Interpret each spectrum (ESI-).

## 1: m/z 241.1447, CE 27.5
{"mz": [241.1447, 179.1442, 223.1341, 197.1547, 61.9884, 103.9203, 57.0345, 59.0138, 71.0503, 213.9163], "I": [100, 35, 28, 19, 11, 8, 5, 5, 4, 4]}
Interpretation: The ion is C13H21O4-. Class: Fatty Acyls. (p = 1.00).
Fragment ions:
- m/z 241.1447 precursor
- m/z 223.1341 C13H19O3- loss of H2O
- m/z 197.1547 C12H21O2- loss of CO2
- m/z 179.1442 C12H19O- loss of CH2O3
- m/z 71.0503 C4H7O-
- m/z 59.0138 C2H3O2-
- m/z 57.0345 C3H5O-

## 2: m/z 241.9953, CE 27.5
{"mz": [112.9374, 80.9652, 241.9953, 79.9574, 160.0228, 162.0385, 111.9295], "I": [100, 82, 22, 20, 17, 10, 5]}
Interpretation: Formula C9H9NO3S2 ([M-H]-), rings plus double bonds: 6. No structure assigned.
Fragment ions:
- m/z 241.9953 precursor
- m/z 162.0385 C9H8NS- loss of SO3
- m/z 160.0228 C9H6NS- loss of H2O3S
- m/z 112.9374 HO3S2-
- m/z 80.9652 HO3S-

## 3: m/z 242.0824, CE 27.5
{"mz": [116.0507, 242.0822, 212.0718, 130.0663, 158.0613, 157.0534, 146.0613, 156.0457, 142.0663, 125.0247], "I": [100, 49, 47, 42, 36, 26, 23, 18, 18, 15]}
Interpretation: The ion is C14H12NO3-. Class: Indoles and derivatives. (p = 1.00).
Fragment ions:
- m/z 242.0822 precursor
- m/z 212.0718 C13H10NO2- loss of CH2O
- m/z 158.0613 C10H8NO- loss of C4H4O2
- m/z 157.0534 C10H7NO-•
- m/z 156.0457 C10H6NO- loss of C4H6O2
- m/z 146.0613 C9H8NO- loss of C5H4O2
- m/z 142.0663 C10H8N-
- m/z 130.0663 C9H8N-
- m/z 125.0247 C6H5O3-
- m/z 116.0507 C8H6N-

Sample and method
Organism listed for the study: Raphanus sativus
Mass spectrometer: Q Exactive
Data set: Reference metabolome of Raphanus sativus, several tissues, redundant spectra removed
